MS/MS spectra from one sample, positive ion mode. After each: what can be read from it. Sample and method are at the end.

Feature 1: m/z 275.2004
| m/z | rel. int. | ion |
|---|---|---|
| 191.1431 | 100 | C13H19O+ (C5H8O lost) |
| 275.2001 | 32 | precursor |
| 135.0805 | 28 | C9H11O+ (C9H16O lost) |
| 111.0806 | 26 | C7H11O+ (C11H16O lost) |
| 123.0807 | 21 | C8H11O+ (C10H16O lost) |
| 69.0705 | 19 | C5H9+ |
| 171.1172 | 16 | C13H15+ (C5H12O2 lost) |
| 105.0705 | 15 | C8H9+ (C10H18O2 lost) |
| 181.1223 | 14 | C11H17O2+ (C7H10 lost) |
| 95.0860 | 13 | C7H11+ (C11H16O2 lost) |
-> The ion is C18H27O2+. Collision energy 27.5.

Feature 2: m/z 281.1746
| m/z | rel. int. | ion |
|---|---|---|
| 81.0704 | 100 | C6H9+ |
| 67.0549 | 88 | C5H7+ |
| 91.0549 | 67 | C7H7+ (C9H18O4 lost) |
| 93.0704 | 65 | C7H9+ (C9H16O4 lost) |
| 105.0701 | 61 | C8H9+ (C8H16O4 lost) |
| 79.0549 | 55 | C6H7+ |
| 95.0859 | 48 | C7H11+ (C9H14O4 lost) |
| 171.1171 | 34 | C13H15+ (C3H10O4 lost) |
| 119.0856 | 32 | C9H11+ (C7H14O4 lost) |
| 55.0550 | 30 | C4H7+ |
-> The ion is C16H25O4+. Collision energy 27.5.

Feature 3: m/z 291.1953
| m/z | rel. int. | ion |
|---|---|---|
| 291.1951 | 100 | precursor |
| 81.0704 | 13 | C6H9+ |
| 55.0551 | 12 | C4H7+ |
| 91.0546 | 11 | C7H7+ |
| 93.0704 | 11 | C7H9+ (C11H18O3 lost) |
| 67.0550 | 9 | C5H7+ |
| 105.0704 | 8 | C8H9+ (C10H18O3 lost) |
| 119.0857 | 8 | C9H11+ (C9H16O3 lost) |
| 79.0549 | 8 | C6H7+ |
| 97.1016 | 7 | C7H13+ (C11H14O3 lost) |
-> The ion is C18H27O3+. Collision energy 27.5.

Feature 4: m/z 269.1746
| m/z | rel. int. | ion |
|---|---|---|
| 233.1534 | 100 | C15H21O2+ (2 H2O lost) |
| 81.0705 | 69 | C6H9+ (C9H16O4 lost) |
| 79.0548 | 56 | C6H7+ (C9H18O4 lost) |
| 57.0707 | 51 | C4H9+ |
| 251.1638 | 49 | C15H23O3+ (H2O lost) |
| 137.0961 | 46 | C9H13O+ (C6H12O3 lost) |
| 189.1275 | 31 | C13H17O+ (C2H8O3 lost) |
| 91.0547 | 28 | C7H7+ (C8H18O4 lost) |
| 85.0654 | 27 | C5H9O+ (C10H16O3 lost) |
| 95.0496 | 25 | C6H7O+ (C9H18O3 lost) |
-> The ion is C15H25O4+. Collision energy 27.5.

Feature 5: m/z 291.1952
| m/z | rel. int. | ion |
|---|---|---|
| 177.1273 | 100 | C12H17O+ (C6H10O2 lost) |
| 273.1844 | 57 | C18H25O2+ (H2O lost) |
| 291.1955 | 49 | precursor |
| 57.0707 | 33 | C4H9+ |
| 105.0702 | 28 | C8H9+ (C10H18O3 lost) |
| 255.1726 | 27 |  |
| 79.0549 | 26 | C6H7+ |
| 135.0806 | 22 | C9H11O+ (C9H16O2 lost) |
| 171.1172 | 21 | C13H15+ (C5H12O3 lost) |
| 165.1274 | 20 | C11H17O+ (C7H10O2 lost) |
-> The ion is C18H27O3+. Collision energy 27.5.

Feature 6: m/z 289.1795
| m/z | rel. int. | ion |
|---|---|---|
| 289.1808 | 100 | precursor |
| 57.0707 | 76 | C4H9+ |
| 243.1748 | 56 | C17H23O+ (CH2O2 lost) |
| 85.0654 | 26 | C5H9O+ |
| 165.1279 | 23 | C11H17O+ (C7H8O2 lost) |
| 253.1576 | 22 |  |
| 201.1273 | 21 | C14H17O+ (C4H8O2 lost) |
| 55.0550 | 20 | C4H7+ |
| 169.1012 | 19 | C13H13+ (C5H12O3 lost) |
| 81.0707 | 18 | C6H9+ |
-> The ion is C18H25O3+. Collision energy 27.5.

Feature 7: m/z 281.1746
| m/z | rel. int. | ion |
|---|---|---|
| 81.0705 | 100 | C6H9+ |
| 67.0549 | 97 | C5H7+ |
| 93.0704 | 82 | C7H9+ (C9H16O4 lost) |
| 79.0548 | 74 | C6H7+ |
| 69.0705 | 70 | C5H9+ |
| 91.0546 | 65 | C7H7+ (C9H18O4 lost) |
| 105.0704 | 61 | C8H9+ (C8H16O4 lost) |
| 83.0497 | 49 | C5H7O+ (C11H18O3 lost) |
| 95.0863 | 47 | C7H11+ (C9H14O4 lost) |
| 119.0860 | 47 | C9H11+ (C7H14O4 lost) |
-> The ion is C16H25O4+. Collision energy 27.5.

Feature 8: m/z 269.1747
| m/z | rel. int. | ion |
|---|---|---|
| 81.0705 | 100 | C6H9+ (C9H16O4 lost) |
| 67.0550 | 86 | C5H7+ |
| 93.0703 | 64 | C7H9+ (C8H16O4 lost) |
| 269.1747 | 50 | precursor |
| 136.0620 | 45 |  |
| 57.0344 | 38 | C3H5O+ |
| 79.0551 | 37 | C6H7+ (C9H18O4 lost) |
| 95.0863 | 36 | C7H11+ (C8H14O4 lost) |
| 91.0551 | 36 | C7H7+ (C8H18O4 lost) |
| 107.0862 | 31 | C8H11+ (C7H14O4 lost) |
-> The ion is C15H25O4+. Collision energy 27.5.

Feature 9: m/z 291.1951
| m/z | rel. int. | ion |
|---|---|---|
| 151.0754 | 100 | C9H11O2+ (C9H16O lost) |
| 291.1954 | 62 | precursor |
| 207.1378 | 51 | C13H19O2+ (C5H8O lost) |
| 111.0808 | 50 | C7H11O+ (C11H16O2 lost) |
| 123.0808 | 32 | C8H11O+ (C10H16O2 lost) |
| 189.1279 | 30 | C13H17O+ (C5H10O2 lost) |
| 233.1539 | 30 | C15H21O2+ (C3H6O lost) |
| 105.0703 | 24 | C8H9+ (C10H18O3 lost) |
| 95.0860 | 22 | C7H11+ (C11H16O3 lost) |
| 93.0704 | 20 | C7H9+ (C11H18O3 lost) |
-> The ion is C18H27O3+. Collision energy 27.5.

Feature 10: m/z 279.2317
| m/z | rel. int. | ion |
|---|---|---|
| 81.0705 | 100 | C6H9+ (C12H22O2 lost) |
| 67.0550 | 100 | C5H7+ |
| 95.0860 | 76 | C7H11+ (C11H20O2 lost) |
| 109.1015 | 22 | C8H13+ (C10H18O2 lost) |
| 279.2321 | 16 | precursor |
| 149.0233 | 15 |  |
| 123.1171 | 12 | C9H15+ (C9H16O2 lost) |
| 93.0704 | 11 | C7H9+ (C11H22O2 lost) |
| 79.0549 | 10 | C6H7+ |
| 69.0706 | 8 | C5H9+ |
-> The ion is C18H31O2+. Collision energy 27.5.

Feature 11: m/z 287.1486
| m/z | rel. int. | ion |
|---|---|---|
| 57.0707 | 100 | C4H9+ |
| 127.0391 | 62 | C6H7O3+ (C8H16O3 lost) |
| 81.0341 | 55 | C5H5O+ |
| 141.0546 | 52 | C7H9O3+ (C7H14O3 lost) |
| 67.0550 | 28 | C5H7+ |
| 167.0702 | 27 | C9H11O3+ (C5H12O3 lost) |
| 187.0605 | 18 | C8H11O5+ (C6H12O lost) |
| 93.0703 | 18 | C7H9+ (C7H14O6 lost) |
| 251.1283 | 15 | C14H19O4+ (2 H2O lost) |
| 95.0859 | 13 | C7H11+ (C7H12O6 lost) |
-> Likely formula C14H22O6 ([M+H]+, ion C14H23O6+). Collision energy 27.5.

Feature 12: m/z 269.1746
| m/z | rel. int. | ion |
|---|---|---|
| 57.0707 | 100 | C4H9+ |
| 233.1535 | 98 | C15H21O2+ (2 H2O lost) |
| 85.0655 | 63 | C5H9O+ (C10H16O3 lost) |
| 131.0858 | 52 | C10H11+ (C5H14O4 lost) |
| 137.0961 | 50 | C9H13O+ (C6H12O3 lost) |
| 67.0549 | 44 | C5H7+ |
| 81.0704 | 43 | C6H9+ (C9H16O4 lost) |
| 251.1647 | 42 | C15H23O3+ (H2O lost) |
| 79.0548 | 34 | C6H7+ (C9H18O4 lost) |
| 91.0547 | 33 | C7H7+ (C8H18O4 lost) |
-> The ion is C15H25O4+. Collision energy 27.5.

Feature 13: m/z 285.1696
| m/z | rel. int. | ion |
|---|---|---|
| 57.0706 | 100 | C4H9+ |
| 81.0704 | 66 | C6H9+ |
| 249.1492 | 65 | C15H21O3+ (2 H2O lost) |
| 105.0705 | 63 | C8H9+ (C7H16O5 lost) |
| 56.9655 | 59 |  |
| 109.1015 | 57 | C8H13+ (C7H12O5 lost) |
| 119.0856 | 52 | C9H11+ (C6H14O5 lost) |
| 107.0861 | 50 | C8H11+ (C7H14O5 lost) |
| 161.1323 | 48 | C12H17+ (C3H8O5 lost) |
| 67.0548 | 45 | C5H7+ |
-> Likely formula C15H24O5 ([M+H]+, ion C15H25O5+). Collision energy 27.5.

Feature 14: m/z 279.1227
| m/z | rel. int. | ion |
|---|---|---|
| 149.0234 | 100 | C8H5O3+ (C7H14O2 lost) |
| 99.0445 | 51 | C5H7O2+ (C10H12O3 lost) |
| 163.0754 | 28 | C10H11O2+ (C5H8O3 lost) |
| 57.0707 | 22 | C4H9+ |
| 105.0703 | 18 | C8H9+ (C7H10O5 lost) |
| 135.0804 | 17 | C9H11O+ (C6H8O4 lost) |
| 279.1232 | 17 | precursor |
| 91.0545 | 15 | C7H7+ (C8H12O5 lost) |
| 181.0856 | 14 | C10H13O3+ (C5H6O2 lost) |
| 107.0859 | 14 | C8H11+ (C7H8O5 lost) |
-> The ion is C15H19O5+. Collision energy 27.5.

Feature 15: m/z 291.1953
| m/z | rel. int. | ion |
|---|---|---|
| 167.1066 | 100 | C10H15O2+ (C8H12O lost) |
| 121.1013 | 36 | C9H13+ (C9H14O3 lost) |
| 93.0704 | 21 | C7H9+ (C11H18O3 lost) |
| 109.0651 | 17 | C7H9O+ (C11H18O2 lost) |
| 149.0962 | 15 | C10H13O+ (C8H14O2 lost) |
| 69.0704 | 13 | C5H9+ |
| 233.1532 | 13 | C15H21O2+ (C3H6O lost) |
| 105.0701 | 13 | C8H9+ (C10H18O3 lost) |
| 81.0703 | 10 | C6H9+ |
| 107.0858 | 10 | C8H11+ (C10H16O3 lost) |
-> The ion is C18H27O3+. Collision energy 27.5.

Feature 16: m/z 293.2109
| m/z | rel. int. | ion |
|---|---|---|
| 67.0550 | 100 | C5H7+ |
| 81.0705 | 93 | C6H9+ |
| 275.2004 | 92 | C18H27O2+ (H2O lost) |
| 95.0861 | 70 | C7H11+ (C11H18O3 lost) |
| 69.0705 | 67 | C5H9+ |
| 93.0704 | 67 | C7H9+ |
| 293.2116 | 65 | precursor |
| 105.0704 | 62 | C8H9+ (C10H20O3 lost) |
| 91.0546 | 59 | C7H7+ |
| 119.0861 | 45 | C9H11+ (C9H18O3 lost) |
-> The ion is C18H29O3+. Collision energy 27.5.

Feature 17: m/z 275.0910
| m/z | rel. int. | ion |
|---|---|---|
| 151.0390 | 100 | C8H7O3+ (C7H8O2 lost) |
| 95.0498 | 8 | C6H7O+ (C9H8O4 lost) |
| 123.0445 | 6 | C7H7O2+ (C8H8O3 lost) |
| 81.0340 | 3 |  |
-> Likely formula C15H14O5 ([M+H]+, ion C15H15O5+). Collision energy 27.5.
Candidates for C15H14O5 [M+H]+, with the chance of each: 2,2`-Dihydroxy-4,4`-dimethoxybenzophenone, COc1ccc(C(=O)c2ccc(OC)cc2O)c(O)c1: 0.18 | none of these: 0.82

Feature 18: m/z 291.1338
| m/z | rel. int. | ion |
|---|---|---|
| 291.1335 | 100 | precursor |
| 228.1025 | 25 | C14H14NO2+ (CH5NO2 lost) |
| 154.0500 | 24 | C7H8NO3+ (C8H11NO lost) |
| 273.1233 | 22 | C15H17N2O3+ (H2O lost) |
| 245.1281 | 19 | C14H17N2O2+ (CH2O2 lost) |
| 138.0914 | 18 | C8H12NO+ (C7H7NO3 lost) |
| 242.1049 | 18 | C14H14N2O2+• |
| 241.0973 | 16 | C14H13N2O2+ (CH6O2 lost) |
| 130.0650 | 15 | C9H8N+ (C6H11NO4 lost) |
| 243.1124 | 14 | C14H15N2O2+ (CH4O2 lost) |
-> The ion is C15H19N2O4+. Collision energy 27.5.

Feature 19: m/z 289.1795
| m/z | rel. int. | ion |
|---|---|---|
| 289.1798 | 100 | precursor |
| 57.0707 | 60 | C4H9+ |
| 243.1741 | 50 | C17H23O+ (CH2O2 lost) |
| 169.1011 | 43 | C13H13+ (C5H12O3 lost) |
| 271.1688 | 37 | C18H23O2+ (H2O lost) |
| 165.1273 | 37 | C11H17O+ (C7H8O2 lost) |
| 67.0549 | 29 | C5H7+ |
| 81.0703 | 21 | C6H9+ |
| 187.1121 | 21 | C13H15O+ (C5H10O2 lost) |
| 85.0652 | 21 | C5H9O+ |
-> The ion is C18H25O3+. Collision energy 27.5.

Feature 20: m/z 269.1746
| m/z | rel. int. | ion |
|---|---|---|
| 81.0705 | 100 | C6H9+ (C9H16O4 lost) |
| 67.0550 | 80 | C5H7+ |
| 93.0704 | 70 | C7H9+ (C8H16O4 lost) |
| 269.1745 | 53 | precursor |
| 95.0861 | 33 | C7H11+ (C8H14O4 lost) |
| 159.1168 | 31 | C12H15+ (C3H10O4 lost) |
| 79.0549 | 30 | C6H7+ (C9H18O4 lost) |
| 149.1328 | 29 | C11H17+ (C4H8O4 lost) |
| 107.0859 | 29 | C8H11+ (C7H14O4 lost) |
| 91.0547 | 27 | C7H7+ (C8H18O4 lost) |
-> The ion is C15H25O4+. Collision energy 27.5.

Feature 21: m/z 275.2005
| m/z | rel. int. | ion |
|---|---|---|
| 173.1322 | 100 | C13H17+ (C5H10O2 lost) |
| 159.1168 | 82 | C12H15+ (C6H12O2 lost) |
| 119.0857 | 66 | C9H11+ (C9H16O2 lost) |
| 105.0703 | 60 | C8H9+ (C10H18O2 lost) |
| 131.0856 | 60 | C10H11+ (C8H16O2 lost) |
| 135.0805 | 55 | C9H11O+ (C9H16O lost) |
| 133.1013 | 54 | C10H13+ (C8H14O2 lost) |
| 145.1011 | 52 | C11H13+ (C7H14O2 lost) |
| 121.1014 | 49 | C9H13+ (C9H14O2 lost) |
| 137.0598 | 45 | C8H9O2+ (C10H18 lost) |
-> The ion is C18H27O2+. Collision energy 27.5.

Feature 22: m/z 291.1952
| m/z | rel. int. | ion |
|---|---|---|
| 151.0754 | 100 | C9H11O2+ (C9H16O lost) |
| 207.1379 | 64 | C13H19O2+ (C5H8O lost) |
| 291.1950 | 38 | precursor |
| 123.0807 | 37 | C8H11O+ (C10H16O2 lost) |
| 111.0809 | 27 | C7H11O+ (C11H16O2 lost) |
| 189.1277 | 26 | C13H17O+ (C5H10O2 lost) |
| 145.1014 | 17 | C11H13+ (C7H14O3 lost) |
| 95.0861 | 16 | C7H11+ (C11H16O3 lost) |
| 233.1536 | 14 | C15H21O2+ (C3H6O lost) |
| 105.0704 | 12 | C8H9+ (C10H18O3 lost) |
-> The ion is C18H27O3+. Collision energy 27.5.

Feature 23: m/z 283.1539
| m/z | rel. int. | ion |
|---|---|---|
| 57.0707 | 100 | C4H9+ |
| 97.0289 | 90 | C5H5O2+ (C10H18O3 lost) |
| 91.0547 | 55 | C7H7+ (C8H16O5 lost) |
| 117.0701 | 49 | C9H9+ (C6H14O5 lost) |
| 247.1327 | 45 | C15H19O3+ (2 H2O lost) |
| 85.0653 | 42 | C5H9O+ (C10H14O4 lost) |
| 67.0550 | 37 | C5H7+ |
| 95.0498 | 37 | C6H7O+ (C9H16O4 lost) |
| 105.0704 | 33 | C8H9+ (C7H14O5 lost) |
| 201.1277 | 33 | C14H17O+ (CH6O4 lost) |
-> The ion is C15H23O5+. Collision energy 27.5.

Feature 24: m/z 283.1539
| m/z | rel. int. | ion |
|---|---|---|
| 93.0703 | 100 | C7H9+ (C8H14O5 lost) |
| 227.1275 | 99 | C12H19O4+ (C3H4O lost) |
| 95.0860 | 90 | C7H11+ (C8H12O5 lost) |
| 81.0705 | 87 | C6H9+ |
| 107.0859 | 87 | C8H11+ (C7H12O5 lost) |
| 163.1123 | 80 | C11H15O+ (C4H8O4 lost) |
| 67.0550 | 71 | C5H7+ |
| 79.0549 | 69 | C6H7+ |
| 135.1169 | 68 | C10H15+ (C5H8O5 lost) |
| 283.1546 | 67 | precursor |
-> Likely formula C15H22O5 ([M+H]+, ion C15H23O5+). Collision energy 27.5.

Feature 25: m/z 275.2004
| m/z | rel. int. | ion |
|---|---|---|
| 173.1321 | 100 | C13H17+ (C5H10O2 lost) |
| 105.0701 | 64 | C8H9+ (C10H18O2 lost) |
| 159.1170 | 63 | C12H15+ (C6H12O2 lost) |
| 119.0857 | 61 | C9H11+ (C9H16O2 lost) |
| 133.1015 | 56 | C10H13+ (C8H14O2 lost) |
| 107.0857 | 53 | C8H11+ (C10H16O2 lost) |
| 121.1013 | 51 | C9H13+ (C9H14O2 lost) |
| 93.0702 | 50 | C7H9+ (C11H18O2 lost) |
| 131.0854 | 49 | C10H11+ (C8H16O2 lost) |
| 145.1012 | 46 | C11H13+ (C7H14O2 lost) |
-> Formula only (level 4): ion C18H27O2+; adduct uncertain. Collision energy 27.5.

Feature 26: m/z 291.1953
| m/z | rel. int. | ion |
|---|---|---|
| 151.0753 | 100 | C9H11O2+ (C9H16O lost) |
| 81.0706 | 86 | C6H9+ |
| 291.1950 | 81 | precursor |
| 91.0547 | 79 | C7H7+ |
| 93.0704 | 73 | C7H9+ (C11H18O3 lost) |
| 105.0702 | 55 | C8H9+ (C10H18O3 lost) |
| 111.0808 | 55 | C7H11O+ (C11H16O2 lost) |
| 79.0548 | 49 | C6H7+ |
| 67.0549 | 45 | C5H7+ |
| 273.1846 | 44 | C18H25O2+ (H2O lost) |
-> The ion is C18H27O3+. Collision energy 27.5.

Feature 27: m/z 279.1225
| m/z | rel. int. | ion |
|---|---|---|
| 149.0233 | 100 | C8H5O3+ (C7H14O2 lost) |
| 111.0444 | 69 | C6H7O2+ (C9H12O3 lost) |
| 243.1012 | 54 | C15H15O3+ (2 H2O lost) |
| 83.0496 | 35 | C5H7O+ (C10H12O4 lost) |
| 139.0388 | 34 | C7H7O3+ (C8H12O2 lost) |
| 86.0970 | 27 |  |
| 261.1110 | 24 |  |
| 67.0550 | 21 | C5H7+ |
| 279.1220 | 20 | precursor |
| 57.0707 | 19 | C4H9+ |
-> Formula only (level 4): C15H18O5, [M+H]+. Collision energy 27.5.

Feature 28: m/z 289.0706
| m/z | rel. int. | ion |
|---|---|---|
| 243.0652 | 100 | C14H11O4+ (CH2O2 lost) |
| 149.0234 | 82 | C8H5O3+ (C7H8O3 lost) |
| 215.0702 | 79 | C13H11O3+ (C2H2O3 lost) |
| 271.0598 | 36 | C15H11O5+ (H2O lost) |
| 107.0495 | 31 | C7H7O+ (C8H6O5 lost) |
| 153.0183 | 20 | C7H5O4+ (C8H8O2 lost) |
| 121.0285 | 15 | C7H5O2+ (C8H8O4 lost) |
| 91.0551 | 7 |  |
| 169.0652 | 7 |  |
| 197.0598 | 7 | C13H9O2+ (C2H4O4 lost) |
-> [M+H]+ of Dihydrokaempferol (C15H12O6); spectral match. O=C1c2c(O)cc(O)cc2OC(c2ccc(O)cc2)C1O Could also be Maesopsin (O=C1c2c(O)cc(O)cc2OC1(O)Cc1ccc(O)cc1). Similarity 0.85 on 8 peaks. Collision energy 27.5.

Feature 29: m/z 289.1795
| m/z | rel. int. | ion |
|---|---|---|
| 289.1794 | 100 | precursor |
| 57.0707 | 63 | C4H9+ |
| 243.1740 | 58 | C17H23O+ (CH2O2 lost) |
| 169.1012 | 46 | C13H13+ (C5H12O3 lost) |
| 165.1274 | 36 | C11H17O+ (C7H8O2 lost) |
| 271.1688 | 36 | C18H23O2+ (H2O lost) |
| 159.1165 | 20 | C12H15+ (C6H10O3 lost) |
| 187.1111 | 19 | C13H15O+ (C5H10O2 lost) |
| 67.0550 | 19 | C5H7+ |
| 85.0652 | 18 | C5H9O+ |
-> The ion is C18H25O3+. Collision energy 27.5.

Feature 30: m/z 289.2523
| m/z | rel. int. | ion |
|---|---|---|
| 289.2520 | 100 | precursor |
| 271.2421 | 66 | C20H31+ (H2O lost) |
| 81.0704 | 52 | C6H9+ |
| 91.0546 | 49 | C7H7+ (C13H26O lost) |
| 67.0550 | 48 | C5H7+ |
| 79.0548 | 40 | C6H7+ |
| 95.0859 | 40 | C7H11+ (C13H22O lost) |
| 121.1012 | 37 | C9H13+ (C11H20O lost) |
| 93.0703 | 31 | C7H9+ (C13H24O lost) |
| 57.0706 | 30 | C4H9+ |
-> The ion is C20H33O+. Collision energy 27.5.

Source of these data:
Study organism: Ginkgo biloba
Acquired on: Q Exactive
Dataset: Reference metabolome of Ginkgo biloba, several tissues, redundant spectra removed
